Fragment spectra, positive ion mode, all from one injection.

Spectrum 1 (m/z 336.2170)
**big peaks [> 30 %]** 70.0645 [C4H8N+]
**mid-size peaks [5–30 %]** 86.0967 [C5H12N+] 84.0450 [C4H6NO+] 166.0631 [C9H10O3+•] 205.1061 71.0826 145.0640 [C10H9O+] 138.0920 [C8H12NO+] 104.0311 108.0788 82.0655 [C5H8N+] 195.0793 172.9811 330.1576 110.0740 128.0495 [C9H6N+] 139.0532 82.0299 144.0814 [C10H10N+] 120.0841 153.0682 107.0528 128.0683 142.0666 156.1005 123.0569 207.0515 162.0555 [C9H8NO2+] 285.0763 85.0464 103.0518 301.1221 141.0648 262.0093 136.0738 188.0695
Assignment: The ion is C19H30NO4+. Observed at 9.2 min.

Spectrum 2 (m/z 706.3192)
**big peaks [> 30 %]** 428.2144 [C18H30N5O7+] 70.0645 [C4H8N+]
**mid-size peaks [5–30 %]** 429.2175 84.0440 [C4H6NO+] 86.0956 [C5H12N+] 120.0801 [C8H10N+] 101.0717 [C4H9N2O+] 110.0723 279.1187 [C10H19N2O7+] 331.1605 [C13H23N4O6+] 104.0530 [C4H10NS+] 115.0863 [C5H11N2O+] 195.1149 216.0983 [C8H14N3O4+] 130.0656 [C9H8N+] 71.0681
**small peaks [≤ 5 %]** 251.1211 [C13H19N2OS+] 98.0607 [C5H8NO+] 106.0498 [C3H8NO3+] 132.0804 [C9H10N+] 84.0802 [C5H10N+] 217.0812 [C8H13N2O5+] 217.1188 198.1239 323.1741 136.0759 158.0972 153.1013 211.1473 314.1714 61.0091 116.0709 102.0559
Assignment: C32H48N7O9S+; most likely C32H47N7O9S as [M+H]+. No structure assigned. Observed at 7.5 min.
Chance of each structure for C32H47N7O9S [M+H]+: CSCCC(N)C(=O)NC(Cc1ccccc1)C(=O)N1CCCC1C(=O)N1CCCC1C(=O)NC(CCC(N)=O)C(=O)NC(CO)C(=O)O (in silico): 0.22; other: 0.78

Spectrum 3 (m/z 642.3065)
**big peaks [> 30 %]** 212.1028 [C9H14N3O3+] 86.0960 [C5H12N+] 70.0644 [C4H8N+] 327.1674 [C14H23N4O5+] 196.0606 [C9H10NO4+]
**mid-size peaks [5–30 %]** 116.0713 [C5H10NO2+] 167.0816 [C8H11N2O2+] 125.0713 [C6H9N2O+] 328.1702 184.1082 [C8H14N3O2+] 157.0602 [C6H9N2O3+] 171.0763 [C7H11N2O3+] 87.0998 230.1123 115.0509 [C4H7N2O2+] 102.0545 [C4H8NO2+] 316.1518 213.0865 [C9H13N2O4+] 195.0751 213.1061 60.0432 84.0801 [C5H10N+] 211.1429 203.0677 [C8H7N6O+] 72.0799 [C4H10N+] 110.0699
**small peaks [≤ 5 %]** 314.1685 87.0540 217.1191 139.0872 [C7H11N2O+] 326.2071 [C16H28N3O4+] 69.0693 [C5H9+] 310.1421 [C15H16N7O+] 625.2806 244.1313 84.0437
Assignment: C27H44N7O11+; most likely C27H43N7O11 as [M+H]+. No structure assigned. Class: Polypeptides. Observed at 7.2 min.

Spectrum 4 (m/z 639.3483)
**big peaks [> 30 %]** 132.0808 [C9H10N+] 257.1282 [C15H17N2O2+]
**mid-size peaks [5–30 %]** 201.1383 [C13H17N2+] 70.0644 [C4H8N+] 639.3502 [C33H47N6O7+ (precursor)] 229.1340 [C14H17N2O+] 133.0840 395.2291 [C19H31N4O5+] 229.1545 [C11H21N2O3+]
**small peaks [≤ 5 %]** 411.2017 [C22H27N4O4+] 105.0709 [C8H9+] 117.0572 167.0800 139.0861 258.1295 111.0911
Assignment: C33H47N6O7+; most likely C33H46N6O7 as [M+H]+. No structure assigned. Observed at 9.6 min.

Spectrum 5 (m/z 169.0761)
**big peaks [> 30 %]** 169.0762 [C11H9N2+ (precursor)]
**mid-size peaks [5–30 %]** 115.0544 [C9H7+ loss of C2H2N2]
**small peaks [≤ 5 %]** 141.0569 [C10H7N+•] 89.0386 [C7H5+ loss of C4H4N2] 140.0497 [C10H6N+ loss of CH3N] 116.0568 116.0507 142.0652 [C10H8N+ loss of HCN] 114.0463 167.0601
Assignment: Level 2: Norharman | C11H8N2 | [M+H]+ | c1ccc2c(c1)[nH]c1cnccc12 Stereochemistry is not determined. Compound class: Indoles and derivatives. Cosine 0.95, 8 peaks. Observed at 7.6 min.

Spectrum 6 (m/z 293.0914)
**big peaks [> 30 %]** 293.0927 [C17H13N2O3+ (precursor)] 132.0441 [C8H6NO+]
**mid-size peaks [5–30 %]** 146.0607 [C9H8NO+] 162.0546 [C9H8NO2+] 233.0703 [C15H9N2O+ loss of C2H4O2] 161.0705 [C9H9N2O+] 77.0370 144.0434 274.0972 160.0632 [C9H8N2O+•] 120.0446 [C7H6NO+] 105.0453 [C6H5N2+] 264.1141 104.0498 [C7H6N+] 116.0494 [C8H6N+] 174.0548 [C10H8NO2+] 128.0502 [C9H6N+] 275.0804 133.0514 [C8H7NO+•] 121.0495 247.0858 [C16H11N2O+ loss of CH2O2] 118.0665 205.0787
**small peaks [≤ 5 %]** 86.0957 146.0225 148.0592 234.0804 130.0317 219.0869 207.0924 [C14H11N2+ loss of C3H2O3] 129.0557 101.0592 90.0414 171.0563 [C10H7N2O+] 249.1041 93.0326 [C6H5O+]
Assignment: C17H13N2O3+; most likely C17H12N2O3 as [M+H]+. No structure assigned. Observed at 10.4 min.
Chance of each structure for C17H12N2O3 [M+H]+: O=C1CC2(O)c3ccccc3N3C(=O)c4ccccc4N1C32: 0.07; 3-(1,2-benzoxazol-3-yl)-1-phenylpyrrolidine-2,5-dione, O=C1CC(c2noc3ccccc23)C(=O)N1c1ccccc1: 0.05; other: 0.88

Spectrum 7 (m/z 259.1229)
**big peaks [> 30 %]** 259.1233 [C18H15N2+ (precursor)]
**mid-size peaks [5–30 %]** 154.0658 [C11H8N+] 181.0757 [C12H9N2+ loss of C6H6] 91.0533 [C7H7+] 127.0541 [C10H7+] 182.0822 155.0710 155.0600 [C10H7N2+] 130.0648 [C9H8N+]
**small peaks [≤ 5 %]** 128.0491 [C9H6N+] 128.0583 86.0966 120.0799 [C8H10N+] 256.0978 152.0486 [C11H6N+] 143.0734 179.0618 144.0765 151.1473 243.1117 68.0486 [C4H6N+] 129.0528 156.0625 72.0438 257.1067 167.0802 146.9683 170.9137 195.0319 166.0522 175.0615 183.1035 217.9227 215.1209 160.9480 172.0717
Assignment: C18H15N2+; most likely C18H14N2 as [M+H]+. No structure assigned. Observed at 10.2 min.
Chance of each structure for C18H14N2 [M+H]+: 1-benzyl-9H-pyrido[3,4-b]indole, c1ccc(Cc2nccc3c2[nH]c2ccccc23)cc1: 0.26; Marinoquinoline C, c1ccc(Cc2nc3ccccc3c3cc[nH]c23)cc1: 0.05; other: 0.69

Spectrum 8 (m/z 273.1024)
**big peaks [> 30 %]** 273.1020 [C18H13N2O+ (precursor)]
**mid-size peaks [5–30 %]** 243.0927 [C17H11N2+ loss of CH2O] 255.0921 [C18H11N2+ loss of H2O] 245.1078 [C17H13N2+ loss of CO] 128.0491 [C9H6N+] 217.0882 [C16H11N+•] 256.0973 218.0968 [C16H12N+ loss of C2HNO] 116.0497 [C8H6N+]
**small peaks [≤ 5 %]** 228.0789 227.0759 244.0968 229.0775 216.0780 115.0544 [C9H7+] 201.0677 154.0630 271.0867 242.0857 117.0580 [C8H7N+•] 203.0718 65.0381 [C5H5+] 129.0605 247.0863 [C16H11N2O+ loss of C2H2] 119.0477 46.0656 167.0653 169.0770 [C11H9N2+] 191.0836 204.0766 68.0486 [C4H6N+] 99.0443 128.0899 130.0649 [C9H8N+] 214.0690 112.0580
Assignment: C18H13N2O+; most likely C18H12N2O as [M+H]+. No structure assigned. Observed at 10.4 min.
Chance of each structure for C18H12N2O [M+H]+: 3-(quinolin-6-ylmethylidene)-1H-indol-2-one, O=C1Nc2ccccc2C1=Cc1ccc2ncccc2c1: 0.07; 3-(quinolin-4-ylmethylidene)-1H-indol-2-one, O=C1Nc2ccccc2C1=Cc1ccnc2ccccc12: 0.04; other: 0.89

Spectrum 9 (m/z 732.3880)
**big peaks [> 30 %]** 120.0809 [C8H10N+] 101.0711 [C4H9N2O+] 344.1815 [C15H26N3O6+] 70.0644 [C4H8N+] 84.0437 [C4H6NO+] 86.0958 [C5H12N+]
**mid-size peaks [5–30 %]** 227.1022 [C10H15N2O4+] 233.1647 [C14H21N2O+] 261.1609 [C15H21N2O2+] 345.1862 389.2185 229.1194 247.1272 83.0597 [C4H7N2+] 199.1076 [C9H15N2O3+] 72.0805 [C4H10N+] 209.0918 [C10H13N2O3+] 183.1125 [C9H15N2O2+] 102.0561 454.2302 [C20H32N5O7+] 181.0969 [C9H13N2O2+] 278.1851 85.0461 102.0742 326.1705 [C15H24N3O5+]
**small peaks [≤ 5 %]** 242.1506 [C11H20N3O3+] 121.0848 130.0503 [C5H8NO3+] 472.2422 732.3857 [C35H54N7O10+ (precursor)] 338.1344 234.1669 208.1076 245.1134
Assignment: C35H54N7O10+; most likely C35H53N7O10 as [M+H]+. No structure assigned. Class: Carboxylic acids and derivatives. Observed at 8.6 min.
Chance of each structure for C35H53N7O10 [M+H]+: CC(C)CC(NC(=O)C(N)Cc1ccccc1)C(=O)NC(CCC(N)=O)C(=O)N1CCCC1C(=O)NC(CCC(=O)O)C(=O)NC(C(=O)O)C(C)C (in silico): 0.19; other: 0.81

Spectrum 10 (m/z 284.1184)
**big peaks [> 30 %]** 284.1192 [C19H14N3+ (precursor)] 140.0498 [C10H6N+]
**mid-size peaks [5–30 %]** 115.0546 [C9H7+] 167.0597 [C11H7N2+] 282.1038
**small peaks [≤ 5 %]** 168.0679 [C11H8N2+•] 255.0899 256.0977 97.0178 141.0610 113.0372 117.0580 149.0179 90.0489 142.0569 166.0527 91.0552 [C7H7+] 190.0643 [C14H8N+ loss of C5H6N2] 116.0476 244.0975 114.0473 116.0578 117.0477 257.1054 143.0601 154.0645 207.1378 142.0682 226.0688 268.1047 112.0178 258.1095 241.0735 157.0825
Assignment: C19H14N3+; most likely C19H13N3 as [M+H]+. No structure assigned. Observed at 10.6 min.
Chance of each structure for C19H13N3 [M+H]+: Eudistomin U, c1ccc2c(-c3nccc4c3[nH]c3ccccc34)c[nH]c2c1: 0.41; Marinoquinoline E, c1ccc2c(c1)nc(-c1c[nH]c3ccccc13)c1[nH]ccc12: 0.11; 4-(1H-indol-2-yl)-3H-pyrrolo[2,3-c]quinoline, c1ccc2[nH]c(-c3nc4ccccc4c4cc[nH]c34)cc2c1: 0.04; 2-(1H-indol-3-yl)-1H-perimidine, c1cc2c3c(cccc3c1)NC(c1c[nH]c3ccccc13)=N2: 0.04; other: 0.40

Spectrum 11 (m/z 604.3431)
**big peaks [> 30 %]** 110.0713 [C5H8N3+] 70.0649 [C4H8N+] 166.0611 [C7H8N3O2+] 211.1440 [C11H19N2O2+] 116.0706 [C5H10NO2+]
**mid-size peaks [5–30 %]** 279.1459 [C13H19N4O3+] 136.0867 [C7H10N3+] 95.0609 [C5H7N2+] 326.2072 [C16H28N3O4+] 86.0961 [C5H12N+] 183.1493 [C10H19N2O+] 138.0668 [C6H8N3O+] 251.1500 164.0452 [C7H6N3O2+] 72.0803 [C4H10N+] 164.0813 [C8H10N3O+] 376.1979 [C18H26N5O4+] 136.0749 [C8H10NO+] 489.2826 [C24H37N6O5+] 277.1642 [C13H25O6+] 249.1711 [C13H21N4O+] 229.1539 [C11H21N2O3+] 604.3481 [C29H46N7O7+ (precursor)] 586.3334 [C29H44N7O6+ loss of H2O] 212.1471 104.0549 136.0518 490.2834 [C28H36N5O3+] 84.0443 [C4H6NO+] 461.2894 327.2085 111.0745 365.2185 [C18H29N4O4+]
**small peaks [≤ 5 %]** 230.1596 439.2892 [C17H39N6O7+] 487.2646 [C24H35N6O5+]
Assignment: C29H46N7O7+; most likely C29H45N7O7 as [M+H]+. No structure assigned. Class: Polypeptides. Observed at 9.4 min.

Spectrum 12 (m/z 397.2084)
**big peaks [> 30 %]** 70.0645 [C4H8N+]
**mid-size peaks [5–30 %]** 229.1545 [C11H21N2O3+] 183.1496 [C10H19N2O+] 84.0440 [C4H6NO+] 266.1137 [C12H16N3O4+] 86.0963 [C5H12N+]
**small peaks [≤ 5 %]** 71.0681
Assignment: C18H29N4O6+; most likely C18H28N4O6 as [M+H]+. No structure assigned. Class: Polypeptides. Observed at 7.7 min.
Chance of each structure for C18H28N4O6 [M+H]+: CCC(C)C(NC(=O)C1CCCN1C(=O)CNC(=O)C1CCC(=O)N1)C(=O)O (in silico): 0.11; CC(C)CC(NC(=O)C1CCCN1C(=O)CNC(=O)C1CCC(=O)N1)C(=O)O (in silico): 0.03; other: 0.86

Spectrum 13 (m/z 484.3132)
**big peaks [> 30 %]** 70.0645 [C4H8N+] 215.1391 [C10H19N2O3+] 272.1605 [C12H22N3O4+] 155.0818 [C7H11N2O2+] 72.0804 [C4H10N+] 127.0870 [C6H11N2O+] 86.0959 [C5H12N+]
**mid-size peaks [5–30 %]** 185.1647 [C10H21N2O+] 213.1595 [C11H21N2O2+] 273.1641 216.1425 270.1818 [C13H24N3O3+]
**small peaks [≤ 5 %]** 254.1504 [C12H20N3O3+] 156.0837 73.0837 55.0535 [C4H7+] 484.3167 [C23H42N5O6+ (precursor)] 71.0683 226.1551 [C11H20N3O2+] 255.1338 385.2440
Assignment: C23H42N5O6+; most likely C23H41N5O6 as [M+H]+. No structure assigned. Class: Polypeptides. Observed at 7.9 min.
Chance of each structure for C23H41N5O6 [M+H]+: CC(C)CC(NC(=O)C(N)C(C)C)C(=O)NCC(=O)N1CCCC1C(=O)NC(C(=O)O)C(C)C: 0.47; CCC(C)C(NC(=O)C(N)C(C)C)C(=O)NCC(=O)N1CCCC1C(=O)NC(C(=O)O)C(C)C (in silico): 0.04; CCC(C)C(N)C(=O)NC(C(=O)NCC(=O)N1CCCC1C(=O)NC(C(=O)O)C(C)C)C(C)C (in silico): 0.04; other: 0.45

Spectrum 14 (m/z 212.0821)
**big peaks [> 30 %]** 167.0607 [C11H7N2+ loss of CH3NO] 140.0493 [C10H6N+ loss of C2H4N2O] 185.0714 [C11H9N2O+ loss of HCN]
**mid-size peaks [5–30 %]** 195.0559 [C12H7N2O+ loss of NH3] 168.0649 198.0791 86.0964 169.0762 [C11H9N2+ loss of HNCO]
**small peaks [≤ 5 %]** 212.0858 170.0824 186.0753 115.0546 113.0398
Assignment: C12H10N3O+; most likely C12H9N3O as [M+H]+. No structure assigned. Observed at 11.4 min.

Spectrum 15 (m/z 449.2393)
**big peaks [> 30 %]** 70.0645 [C4H8N+] 279.1339 [C14H19N2O4+]
**mid-size peaks [5–30 %]** 72.0804 [C4H10N+] 143.1176 [C7H15N2O+] 280.1369 71.0682
**small peaks [≤ 5 %]** 171.1118 86.0964 [C5H12N+] 84.0806
Assignment: C22H33N4O6+; most likely C22H32N4O6 as [M+H]+. No structure assigned. Class: Polypeptides. Observed at 7.2 min.
Chance of each structure for C22H32N4O6 [M+H]+: CCC(C)C(NC(=O)CN)C(=O)N1CCCC1C(=O)NC(Cc1ccc(O)cc1)C(=O)O (in silico): 0.09; CC(C)CC(NC(=O)CN)C(=O)N1CCCC1C(=O)NC(Cc1ccc(O)cc1)C(=O)O (in silico): 0.03; other: 0.88

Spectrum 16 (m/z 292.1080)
**big peaks [> 30 %]** 132.0448 [C8H6NO+] 292.1076 [C17H14N3O2+ (precursor)] 161.0716 [C9H9N2O+] 274.0983 [C17H12N3O+ loss of H2O] 160.0630 [C9H8N2O+•] 120.0447 [C7H6NO+]
**mid-size peaks [5–30 %]** 146.0594 [C9H8NO+] 91.0541 [C7H7+] 247.0855 116.0498 [C8H6N+] 264.1137 [C16H14N3O+ loss of CO] 104.0478 105.0477 275.0996 128.0492 [C9H6N+] 92.0262 155.0595 [C10H7N2+] 144.0441 [C9H6NO+] 119.0382 162.0743 118.0643 [C8H8N+] 92.0486 [C6H6N+] 147.0554 [C8H7N2O+] 115.0772 182.0854
**small peaks [≤ 5 %]** 105.0619 130.0659 [C9H8N+] 151.0587 203.0730 101.9382 107.0746 219.0891 246.1013 158.0607 [C10H8NO+] 175.0347 201.0616
Assignment: C17H14N3O2+; most likely C17H13N3O2 as [M+H]+. No structure assigned. Class: Diazanaphthalenes. Observed at 10.3 min.
Chance of each structure for C17H13N3O2 [M+H]+: O=C1Nc2ccccc2C1Cc1nc2ccccc2c(=O)[nH]1 (in silico): 0.13; O=c1c2ccccc2nc2n1C1Nc3ccccc3C1(O)C2: 0.08; other: 0.79

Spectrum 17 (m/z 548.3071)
**big peaks [> 30 %]** 70.0645 [C4H8N+] 286.1762 [C13H24N3O4+] 136.0756 [C8H10NO+]
**mid-size peaks [5–30 %]** 211.1441 [C11H19N2O2+] 183.1490 [C10H19N2O+] 72.0804 [C4H10N+] 86.0959 [C5H12N+] 235.1439 [C13H19N2O2+] 287.1786 189.1251
**small peaks [≤ 5 %]** 119.0487 [C8H7O+] 184.1520 91.0541 320.1603
Assignment: C27H42N5O7+; most likely C27H41N5O7 as [M+H]+. No structure assigned. Observed at 7.9 min.
Chance of each structure for C27H41N5O7 [M+H]+: CC(C)CC(NC(=O)C1CCCN1C(=O)C(NC(=O)C(N)Cc1ccc(O)cc1)C(C)C)C(=O)NCC(=O)O (in silico): 0.07; CCC(C)C(NC(=O)C1CCCN1C(=O)C(NC(=O)C(N)Cc1ccc(O)cc1)C(C)C)C(=O)NCC(=O)O (in silico): 0.04; other: 0.89

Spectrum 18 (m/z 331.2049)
**big peaks [> 30 %]** 210.1854 [C13H24NO+] 268.1734 [C15H26NOS+ loss of CH5NO2]
**mid-size peaks [5–30 %]** 286.1832 [C15H28NO2S+ loss of CH3NO] 331.2050 [C16H31N2O3S+ (precursor)] 97.0096 211.1888 132.0112 [C4H6NO2S+] 314.1786 [C16H28NO3S+ loss of NH3] 251.1469 [C15H23OS+ loss of CH8N2O2] 225.1302 [C13H21OS+] 56.0502 [C3H6N+] 58.9944 [C2H3S+] 55.0542 [C4H7+] 285.1997 [C15H29N2OS+ loss of CH2O2] 88.0222 [C3H6NS+] 95.0849 [C7H11+] 76.0217 [C2H6NS+] 81.0721 109.1031 227.2098 91.0554 131.0869 287.1877 100.0759 [C5H10NO+] 137.0430 [C8H9S+] 149.1338
**small peaks [≤ 5 %]** 173.1297 240.1794 107.0841 86.0963 [C5H12N+] 228.1501 191.1452 127.0578 137.0039 269.1574 66.0467
Assignment: The ion is C16H31N2O3S+. Class: Carboxylic acids and derivatives. Observed at 10.4 min.

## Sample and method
Organism: Pseudomonas aeruginosa
Acquired on: timsTOF Pro
Material: bacterial cell pellet
Time: grown to OD600 about 2
Extract: methanol
Medium: LB medium
Method: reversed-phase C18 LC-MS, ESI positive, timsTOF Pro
Strain: isolate ESP067
Data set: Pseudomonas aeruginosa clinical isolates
